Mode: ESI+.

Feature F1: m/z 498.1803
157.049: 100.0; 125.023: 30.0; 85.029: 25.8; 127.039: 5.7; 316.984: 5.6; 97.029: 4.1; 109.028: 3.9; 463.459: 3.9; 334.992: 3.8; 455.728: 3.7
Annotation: Fragment formulas: 157.049 C7H9O4+, 127.039 C6H7O3+, 125.023 C6H5O3+, 97.029 C5H5O2+, 85.029 C4H5O2+. C19H32NO14+; most likely C19H28O14 as [M+NH4]+. No structure assigned. Retention time: 1.7 min.
Structure candidates for C19H28O14 [M+NH4]+, most likely first: COc1cc(OC2OC(COC3OC(CO)C(O)C(O)C3O)C(O)C(O)C2O)cc(O)c1O (in silico) (0.09) | COc1c(O)cc(OC2OC(COC3OC(CO)C(O)C(O)C3O)C(O)C(O)C2O)cc1O (in silico) (0.04) | other (0.87)

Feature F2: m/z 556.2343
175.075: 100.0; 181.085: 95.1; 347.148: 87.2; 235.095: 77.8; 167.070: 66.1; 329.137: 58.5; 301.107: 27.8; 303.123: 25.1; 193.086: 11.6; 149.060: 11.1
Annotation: Assigned ions: 181.085 C10H13O3+, 175.075 C11H11O2+. C26H38NO12+; most likely C26H34O12 as [M+NH4]+. No structure assigned. Likely class: 2-arylbenzofuran flavonoids. Retention time: 7.3 min.

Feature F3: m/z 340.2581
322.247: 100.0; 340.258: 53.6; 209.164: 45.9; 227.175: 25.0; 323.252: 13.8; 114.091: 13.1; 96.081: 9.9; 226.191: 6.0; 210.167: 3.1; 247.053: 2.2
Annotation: Assigned ions: 322.247 C18H32N3O2+, 227.175 C12H23N2O2+, 209.164 C12H21N2O+, 114.091 C6H12NO+. Ion formula C18H34N3O3+; adduct and structure open. Likely class: Lactams. Retention time: 7.3 min.

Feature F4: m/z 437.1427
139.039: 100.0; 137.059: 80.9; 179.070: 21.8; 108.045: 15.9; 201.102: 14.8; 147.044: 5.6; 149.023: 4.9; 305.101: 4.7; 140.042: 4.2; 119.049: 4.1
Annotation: Assigned ions: 139.039 C7H7O3+, 137.059 C8H9O2+. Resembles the [M+H]+ spectrum of a known compound (OCC1OC(Oc2cc(O)c3c(c2)OC(c2ccc(O)c(O)c2)C(O)C3)C(O)C1O, m/z 423.1286); the precursor differs by +CH2. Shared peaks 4, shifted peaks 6. That gives C21H24O10 ([M+H]+). The link is tentative. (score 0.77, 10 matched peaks). Retention time: 7.4 min.

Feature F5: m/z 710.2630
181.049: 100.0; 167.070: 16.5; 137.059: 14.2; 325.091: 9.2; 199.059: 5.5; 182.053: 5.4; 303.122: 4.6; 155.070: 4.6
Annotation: Assigned ions: 181.049 C9H9O4+, 167.070 C9H11O3+. C33H44NO16+; most likely C33H40O16 as [M+NH4]+. No structure assigned. Likely class: Tannins. Retention time: 7.6 min.

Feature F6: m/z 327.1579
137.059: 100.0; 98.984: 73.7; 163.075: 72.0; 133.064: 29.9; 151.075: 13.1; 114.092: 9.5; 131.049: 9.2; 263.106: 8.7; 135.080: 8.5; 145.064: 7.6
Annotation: Fragment formulas: 163.075 C10H11O2+, 151.075 C9H11O2+, 137.059 C8H9O2+, 133.064 C9H9O+. Ion formula C20H23O4+; adduct and structure open. Retention time: 7.6 min.
Structure candidates, most likely first: Secoisolariciresinol, COc1cc(CC(CO)C(CO)Cc2ccc(O)c(OC)c2)ccc1O as [M+H-2H2O]+ (0.30) | CC=Cc1cc(OC)c2c(c1)C(C)C(c1ccc(O)c(OC)c1)O2 as [M+H]+ (0.05) | other (0.65)

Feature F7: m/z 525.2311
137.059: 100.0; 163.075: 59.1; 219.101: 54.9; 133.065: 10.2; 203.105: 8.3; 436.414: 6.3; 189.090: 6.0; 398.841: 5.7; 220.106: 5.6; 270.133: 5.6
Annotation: C26H37O11+; most likely C26H36O11 as [M+H]+. No structure assigned. Likely class: Lignan glycosides. Retention time: 7.6 min.
Structure candidates for C26H36O11 [M+H]+, most likely first: Secoisolariciresinol monoglucoside, COc1cc(CC(CO)C(COC2OC(CO)C(O)C(O)C2O)Cc2ccc(O)c(OC)c2)ccc1O (0.13) | other (0.87)

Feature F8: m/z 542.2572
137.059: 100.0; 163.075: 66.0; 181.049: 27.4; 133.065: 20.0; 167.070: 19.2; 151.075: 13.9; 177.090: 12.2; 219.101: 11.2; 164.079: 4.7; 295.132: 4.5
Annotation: Fragment formulas: 181.049 C9H9O4+, 167.070 C9H11O3+, 163.075 C10H11O2+, 151.075 C9H11O2+, 137.059 C8H9O2+, 133.065 C9H9O+. C26H40NO11+; most likely C26H36O11 as [M+NH4]+. No structure assigned. Likely class: Lignan glycosides. Retention time: 7.7 min.

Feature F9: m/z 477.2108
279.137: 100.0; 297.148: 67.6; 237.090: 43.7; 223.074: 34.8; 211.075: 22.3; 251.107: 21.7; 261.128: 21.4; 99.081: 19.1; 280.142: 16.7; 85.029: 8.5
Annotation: Assigned ions: 297.148 C19H21O3+, 279.137 C19H19O2+, 237.090 C16H13O2+. C25H33O9+; most likely C25H32O9 as [M+H]+. No structure assigned. Retention time: 7.9 min.

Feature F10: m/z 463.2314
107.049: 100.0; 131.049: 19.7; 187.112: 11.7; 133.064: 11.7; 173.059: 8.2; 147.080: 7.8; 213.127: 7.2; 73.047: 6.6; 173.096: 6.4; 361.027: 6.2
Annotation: Marker ions: 107.049 hydroxybenzyl. [M+H]+ of C25H34O8. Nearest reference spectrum 2-[1,7-bis(4-hydroxyphenyl)heptan-3-yloxy]-6-(hydroxymethyl)oxane-3,4,5-triol, OCC1OC(OC(CCCCc2ccc(O)cc2)CCc2ccc(O)cc2)C(O)C(O)C1O; the fit is partial, so an isomer is as likely. Compound class: Phenylpropanoids and polyketides > Diarylheptanoids. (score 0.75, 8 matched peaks). Retention time: 8.0 min.

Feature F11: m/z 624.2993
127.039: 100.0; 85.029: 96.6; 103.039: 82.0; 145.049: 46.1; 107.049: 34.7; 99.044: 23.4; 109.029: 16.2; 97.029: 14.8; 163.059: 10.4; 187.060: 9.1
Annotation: Main product ions: 127.039 C6H7O3+, 103.039 C4H7O3+, 85.029 C4H5O2+. C31H46NO12+; most likely C31H42O12 as [M+NH4]+. No structure assigned. Likely class: Saccharolipids. Retention time: 8.1 min.
Structure candidates for C31H42O12 [M+NH4]+, most likely first: CC(O)(CC(=O)O)CC(=O)OCC1OC(OC(CCCCc2ccc(O)cc2)CCc2ccc(O)cc2)C(O)C(O)C1O (in silico) (0.15) | other (0.85)

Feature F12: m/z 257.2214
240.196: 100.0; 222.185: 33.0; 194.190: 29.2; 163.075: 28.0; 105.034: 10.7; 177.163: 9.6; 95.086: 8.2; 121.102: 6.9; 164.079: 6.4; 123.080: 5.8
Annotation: Fragment formulas: 240.196 C14H26NO2+, 222.185 C14H24NO+, 194.190 C13H24N+, 177.163 C13H21+, 105.034 C7H5O+, 95.086 C7H11+. C14H29N2O2+; most likely C14H25NO2 as [M+NH4]+. No structure assigned. Retention time: 8.2 min.

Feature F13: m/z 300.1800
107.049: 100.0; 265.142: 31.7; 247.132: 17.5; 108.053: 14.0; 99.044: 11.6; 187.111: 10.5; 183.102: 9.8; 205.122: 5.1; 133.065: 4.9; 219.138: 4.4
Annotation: Assigned ions: 265.142 C15H21O4+, 247.132 C15H19O3+, 107.049 C7H7O+, 99.044 C5H7O2+. C15H26NO5+; most likely C15H22O5 as [M+NH4]+. No structure assigned. Retention time: 8.2 min.

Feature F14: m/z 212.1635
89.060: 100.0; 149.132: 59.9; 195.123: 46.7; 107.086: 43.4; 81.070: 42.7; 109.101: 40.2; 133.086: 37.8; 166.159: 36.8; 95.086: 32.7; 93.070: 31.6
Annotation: Peaks explained: 149.132 C11H17+, 107.086 C8H11+. Ion formula C12H22NO2+; adduct and structure open. Retention time: 8.2 min.

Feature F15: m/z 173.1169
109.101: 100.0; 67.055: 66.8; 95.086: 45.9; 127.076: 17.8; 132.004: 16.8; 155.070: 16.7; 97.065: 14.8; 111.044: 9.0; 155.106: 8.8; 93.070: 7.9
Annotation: Main product ions: 127.076 C7H11O2+, 109.101 C8H13+, 95.086 C7H11+, 67.055 C5H7+. Level 3: related to FA 9:2, with +H2O (+18.0106 Da). (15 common, 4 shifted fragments) That gives C9H17O3+. The formula is firmer than the structure. Retention time: 8.4 min.

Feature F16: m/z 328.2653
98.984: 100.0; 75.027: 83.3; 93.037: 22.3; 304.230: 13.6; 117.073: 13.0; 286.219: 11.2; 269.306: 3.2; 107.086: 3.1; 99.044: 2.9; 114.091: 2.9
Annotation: No annotation. Retention time: 8.4 min.

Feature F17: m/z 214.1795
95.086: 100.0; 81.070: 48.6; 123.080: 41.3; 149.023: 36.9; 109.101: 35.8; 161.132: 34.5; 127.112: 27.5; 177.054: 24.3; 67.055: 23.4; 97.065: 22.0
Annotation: Main product ions: 161.132 C12H17+, 127.112 C8H15O+, 109.101 C8H13+, 95.086 C7H11+, 81.070 C6H9+, 67.055 C5H7+. Ion formula C12H24NO2+; adduct and structure open. Retention time: 8.4 min.

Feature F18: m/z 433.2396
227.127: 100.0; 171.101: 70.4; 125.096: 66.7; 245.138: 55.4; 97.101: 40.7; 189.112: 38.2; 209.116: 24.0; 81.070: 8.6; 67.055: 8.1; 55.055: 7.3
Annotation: Ion formula probably C21H37O9+. Retention time: 8.5 min.

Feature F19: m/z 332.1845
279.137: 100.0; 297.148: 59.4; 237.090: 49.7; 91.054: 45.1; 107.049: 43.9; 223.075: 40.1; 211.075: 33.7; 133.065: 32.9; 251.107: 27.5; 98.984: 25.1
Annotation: Fragment formulas: 297.148 C19H21O3+, 279.137 C19H19O2+, 237.090 C16H13O2+, 133.065 C9H9O+, 107.049 C7H7O+, 91.054 C7H7+. C19H26NO4+; most likely C19H22O4 as [M+NH4]+. No structure assigned. Retention time: 8.5 min.

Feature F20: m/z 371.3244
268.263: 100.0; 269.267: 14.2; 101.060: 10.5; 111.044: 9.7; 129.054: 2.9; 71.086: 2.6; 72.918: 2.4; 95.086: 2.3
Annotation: Assigned ions: 268.263 C17H34NO+, 101.060 C5H9O2+. Ion formula C21H43N2O3+; adduct and structure open. Retention time: 8.7 min.

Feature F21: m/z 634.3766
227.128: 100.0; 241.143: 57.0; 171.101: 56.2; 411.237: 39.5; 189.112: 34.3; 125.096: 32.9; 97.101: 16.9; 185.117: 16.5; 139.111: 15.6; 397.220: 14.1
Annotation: Peaks explained: 241.143 C13H21O4+, 227.128 C12H19O4+. C31H56NO12+; most likely C31H52O12 as [M+NH4]+. No structure assigned. Retention time: 9.2 min.

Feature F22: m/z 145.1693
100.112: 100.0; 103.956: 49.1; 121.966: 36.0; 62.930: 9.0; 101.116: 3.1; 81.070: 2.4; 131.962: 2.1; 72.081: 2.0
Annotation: C8H21N2+; most likely C8H20N2 as [M+H]+. No structure assigned. Likely class: Organonitrogen compounds. Retention time: 9.5 min.
Structure candidates for C8H20N2 [M+H]+, most likely first: N,N'-diethylbutane-1,4-diamine, CCNCCCCNCC (0.19) | other (0.81)

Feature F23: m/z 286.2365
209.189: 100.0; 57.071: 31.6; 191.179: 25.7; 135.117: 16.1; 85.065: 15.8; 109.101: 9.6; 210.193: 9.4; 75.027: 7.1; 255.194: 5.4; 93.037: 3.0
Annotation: Fragments: 209.189 C14H25O+, 191.179 C14H23+, 57.071 C4H9+. C16H32NO3+; most likely C16H28O3 as [M+NH4]+. No structure assigned. Retention time: 9.9 min.

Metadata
Organisms in the study include: Bacteria, Fungi
Instrument: Q Exactive Plus
Sample: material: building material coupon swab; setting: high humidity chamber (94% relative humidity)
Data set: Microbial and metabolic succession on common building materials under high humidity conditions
